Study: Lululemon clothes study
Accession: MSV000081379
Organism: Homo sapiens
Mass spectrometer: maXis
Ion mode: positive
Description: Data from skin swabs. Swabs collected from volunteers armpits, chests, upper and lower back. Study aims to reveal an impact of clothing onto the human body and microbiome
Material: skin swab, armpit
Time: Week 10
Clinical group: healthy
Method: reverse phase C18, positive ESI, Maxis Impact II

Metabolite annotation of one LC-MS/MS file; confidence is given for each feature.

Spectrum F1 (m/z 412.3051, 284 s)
412.3055 | 100% (precursor); 85.0289 | 22% (C4H5O2+); 410.2852 | 19%; 144.1004 | 10% (C7H14NO2+); 95.0841 | 9% (C7H11+); 127.1115 | 8% (C8H15O+); 396.0009 | 8%; 125.0921 | 7%; 209.9999 | 6%; 109.0633 | 6% (C7H9O+); 251.1386 | 6%; 337.2255 | 6%; 343.2667 | 6%; 123.1155 | 6% (C9H15+); 133.1035 | 6%; 201.0924 | 6% (C13H13O2+); 227.1856 | 6%; 351.2192 | 6%; 251.1671 | 6% (C15H23O3+); 141.1173 | 6%; 163.1430 | 5%; 201.0444 | 5%; 339.2714 | 5%; 194.1220 | 5%; 161.1221 | 5%; 201.1573 | 5%; 320.2371 | 5%; 323.2842 | 5%
Best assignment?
CAR 16:2;O, C23H41NO5, [M+H]+; acylcarnitine by its class-specific fragments. Only the carbons, unsaturation and extra oxygens of the chain are known.

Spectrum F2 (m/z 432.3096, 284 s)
414.3001 | 100% (C26H40NO3+); 339.2693 | 28% (C24H35O+); 415.3047 | 23%; 432.3159 | 20% (precursor); 413.2474 | 13%; 211.1501 | 12% (C16H19+); 158.0822 | 11% (C7H12NO3+); 177.1297 | 10%; 321.2559 | 9% (C24H33+); 229.1941 | 9% (C17H25+); 161.1335 | 9% (C12H17+); 416.3079 | 8%; 340.2703 | 8%; 199.1501 | 8% (C15H19+); 245.1391 | 8%; 255.2121 | 7% (C19H27+); 229.1319 | 7%; 238.1416 | 7% (C13H20NO3+); 165.1305 | 7%; 229.1608 | 6% (C16H21O+); 135.0335 | 6%; 251.1797 | 6%; 173.0987 | 6%; 105.0680 | 5%; 202.1691 | 5%; 396.3101 | 5%; 227.1798 | 5% (C17H23+); 134.1071 | 5%
What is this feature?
Ion formula C26H42NO4+; adduct and structure open. Likely class: Steroids and steroid derivatives. Confidence 0.99.

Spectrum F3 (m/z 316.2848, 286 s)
280.2631 | 100% (C18H34NO+); 250.2540 | 39% (C17H32N+); 298.2749 | 39% (C18H36NO2+); 281.2680 | 37%; 278.2442 | 29%; 214.2177 | 15% (C13H28NO+); 262.2520 | 14% (C18H32N+); 251.2527 | 13%; 258.1115 | 13%; 298.2283 | 13%; 263.2560 | 12%; 184.2057 | 12% (C12H26N+); 263.1978 | 11%; 109.1031 | 11% (C8H13+); 83.0734 | 10%; 105.0358 | 10%; 282.2625 | 10%; 122.9591 | 10%; 268.2639 | 10% (C17H34NO+); 297.2149 | 10%; 212.2113 | 9%; 197.1645 | 9%; 249.2394 | 9%; 146.0501 | 8%; 197.1885 | 8% (C13H25O+); 261.2500 | 8%; 280.3262 | 8%; 137.1294 | 8%
Identity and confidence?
Ion formula C18H38NO3+; adduct and structure open. Confidence 0.91.
Possible structures for C18H37NO3 [M+H]+ (probability): Prosopine, CC(O)CCCCCCCCCCC1CCC(O)C(CO)N1 0.10; not listed 0.90

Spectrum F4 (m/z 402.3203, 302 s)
402.3214 | 100% (precursor); 400.3041 | 11%; 85.0286 | 6% (C4H5O2+); 145.0503 | 5% (C6H9O4+); 325.2367 | 4% (C19H33O4+); 223.2045 | 4% (C15H27O+); 283.1904 | 2%; 291.1495 | 2%; 301.1512 | 2%; 343.2710 | 2%; 95.0882 | 2%; 113.1335 | 2% (C8H17+); 125.0985 | 2%; 205.1965 | 2% (C15H25+); 385.3153 | 2%; 86.0309 | 2%; 144.1028 | 2% (C7H14NO2+); 147.0600 | 2%; 343.1547 | 2%; 109.1072 | 2%; 135.1147 | 2%; 145.1007 | 2% (C11H13+); 347.2600 | 2%; 97.1029 | 2% (C7H13+); 140.1164 | 2%; 269.1919 | 2%; 326.2384 | 2%; 130.0451 | 2%
What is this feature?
[M+H]+ of CAR 15:0;O, C22H43NO5 (rule-based lipid annotation).

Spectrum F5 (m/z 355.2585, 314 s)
147.0767 | 100% (C5H11N2O3+); 355.2612 | 100% (precursor); 129.0664 | 56% (C5H9N2O2+); 338.2364 | 29% (C19H32NO4+); 83.0575 | 29%; 130.0502 | 27% (C5H8NO3+); 268.2579 | 20%; 209.1611 | 15%; 228.2075 | 15%; 166.0327 | 14%; 209.2043 | 14%; 213.1823 | 14%; 335.2560 | 14%; 336.2559 | 14%; 339.2579 | 13%; 147.0018 | 13%; 299.2224 | 13% (C17H31O4+); 192.1572 | 12%; 101.0721 | 12% (C4H9N2O+); 353.1853 | 12%; 123.1310 | 11%; 159.0937 | 11%; 211.2049 | 11% (C14H27O+); 337.2383 | 11%; 97.1008 | 11% (C7H13+); 128.9978 | 11%; 148.0783 | 11%; 209.0747 | 11%
Identity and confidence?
Ion formula C19H35N2O4+; adduct and structure open. Confidence 0.97.

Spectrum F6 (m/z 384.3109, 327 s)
384.3098 | 100% (precursor); 85.0287 | 17% (C4H5O2+); 326.2382 | 8%; 325.2364 | 7% (C19H33O4+); 223.2027 | 5%; 382.2937 | 4%; 144.1022 | 3% (C7H14NO2+); 366.1344 | 2%; 282.2816 | 2% (C18H36NO+); 365.1248 | 2%; 111.0842 | 2%; 114.0564 | 2% (C5H8NO2+); 135.1222 | 2%; 252.1618 | 2%; 175.1125 | 2% (C12H15O+); 115.0784 | 2%; 95.0821 | 2%; 166.1632 | 2%; 86.0320 | 2%; 149.1267 | 2%; 239.1280 | 2%; 135.1050 | 2%; 162.1117 | 2% (C7H16NO3+); 255.1475 | 2%; 376.1823 | 2%; 213.1133 | 2% (C11H17O4+); 283.2850 | 2%; 308.2660 | 2%
Best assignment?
Lipid: CAR 15:1 (C22H41NO4, [M+H]+).

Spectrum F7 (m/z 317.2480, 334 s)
299.2377 | 100% (C21H31O+); 281.2278 | 71% (C21H29+); 255.2108 | 64% (C19H27+); 300.2407 | 56%; 282.2343 | 49%; 147.1147 | 48%; 211.1488 | 38%; 95.0861 | 36% (C7H11+); 109.1029 | 36% (C8H13+); 185.1306 | 33% (C14H17+); 241.1954 | 33% (C18H25+); 173.1312 | 28% (C13H17+); 217.1570 | 28% (C15H21O+); 137.1313 | 24% (C10H17+); 159.1180 | 24% (C12H15+); 279.2310 | 23% (C18H31O2+); 217.2018 | 23%; 150.0647 | 22%; 282.1554 | 22%; 299.1700 | 22%; 171.1176 | 21% (C13H15+); 195.0471 | 21%; 97.1009 | 20% (C7H13+); 150.0476 | 20%; 200.1545 | 20%; 253.1784 | 20%; 150.1355 | 20%; 229.2133 | 20%
What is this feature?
Ion formula C21H33O2+; adduct and structure open. Confidence 0.98.

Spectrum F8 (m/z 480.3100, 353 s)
339.2891 | 100% (C21H39O3+); 340.2889 | 30%; 478.2390 | 26%; 478.3449 | 23%; 147.1222 | 22%; 83.0874 | 21% (C6H11+); 95.0898 | 21%; 278.1715 | 21%; 173.1482 | 20%; 267.1202 | 20%; 187.0986 | 19%; 251.1761 | 19% (C12H28O3P+); 313.1981 | 19%; 341.2965 | 19%; 217.1617 | 18%; 220.1063 | 18%; 411.2794 | 18%; 257.0202 | 17%; 135.0703 | 16%; 478.4146 | 16%; 121.1017 | 16% (C9H13+); 386.1588 | 16%; 463.2734 | 16%; 183.1737 | 15% (C12H23O+); 205.0908 | 15%; 308.2961 | 15% (C20H38NO+); 234.1842 | 14% (C15H24NO+); 265.2390 | 14%
What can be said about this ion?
lysophosphatidylethanolamine; LPE 18:1; C23H46NO7P; [M+H]+. Double-bond position and branching are not determined.

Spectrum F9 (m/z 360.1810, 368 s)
163.0762 | 100% (C10H11O2+); 105.0336 | 32% (C7H5O+); 148.9872 | 11%; 164.0781 | 8%; 165.0819 | 6%; 343.1550 | 6% (C20H23O5+); 195.0832 | 6%; 89.0618 | 5%; 163.1108 | 5% (C11H15O+); 135.0404 | 5%; 319.2649 | 5%; 211.1500 | 5% (C16H19+); 253.2131 | 4%; 344.1564 | 4%; 352.1826 | 4%; 177.0697 | 4% (C14H9+); 222.1173 | 4%; 195.1193 | 4% (C15H15+); 137.0589 | 4%; 314.2249 | 4%; 177.1174 | 4%; 193.1604 | 4%; 344.2339 | 4%; 345.2175 | 4%; 157.0929 | 3%; 169.0820 | 3%; 151.0787 | 3%; 162.9926 | 3%
What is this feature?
Ion formula C20H26NO5+; adduct and structure open. Confidence 0.96.

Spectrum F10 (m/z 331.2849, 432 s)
313.2746 | 100% (C19H37O3+); 239.2378 | 46% (C16H31O+); 314.2764 | 33%; 240.2403 | 23%; 95.0865 | 20% (C7H11+); 123.1170 | 17% (C9H15+); 83.0833 | 14%; 257.2404 | 14%; 109.1031 | 13% (C8H13+); 221.2280 | 10% (C16H29+); 261.0814 | 10%; 143.1113 | 9%; 141.1715 | 8%; 99.1157 | 7% (C7H15+); 137.1329 | 7% (C10H17+); 149.0538 | 7%; 81.0723 | 7%; 85.0990 | 7%; 173.0278 | 7%; 191.1395 | 7%; 275.2637 | 7%; 97.0997 | 7% (C7H13+); 98.1020 | 6%; 93.0637 | 6%; 111.1160 | 6% (C8H15+); 313.3127 | 6%; 113.1352 | 6%; 140.1771 | 6%
Best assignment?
Ion formula C19H39O4+; adduct and structure open. Likely class: Glycerolipids. Confidence 0.99.

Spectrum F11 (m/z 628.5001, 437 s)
628.4988 | 100% (precursor); 611.4714 | 23% (C32H67O10+); 133.0863 | 16% (C6H13O3+); 177.1128 | 8% (C8H17O4+); 612.4719 | 7%; 545.4036 | 5%; 89.0599 | 5% (C4H9O2+); 415.2552 | 4% (C18H39O10+); 567.4355 | 3%; 221.1416 | 3%; 329.3013 | 2% (C20H41O3+); 546.4042 | 2%; 134.0898 | 2%; 568.4482 | 2% (C29H62NO9+); 613.4803 | 2%; 241.2511 | 2% (C16H33O+); 611.5446 | 2%; 285.2850 | 2%; 283.1769 | 2% (C12H27O7+); 172.1306 | 2%; 161.1195 | 1%; 113.1358 | 1%; 131.1212 | 1%; 149.0369 | 1%; 611.6789 | 1%; 117.0928 | 1% (C6H13O2+); 127.1484 | 1% (C9H19+); 155.1793 | 1% (C11H23+)
Annotation?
Likely formula C32H66O10 ([M+NH4]+, ion C32H70NO10+). Likely class: Organooxygen compounds. Confidence 0.92.
Possible structures for C32H66O10 [M+NH4]+ (probability): CCCCCCCCCCCCCCOCCOCCOCCOCCOCCOCCOCCOCCOCCO 0.47; not listed 0.53
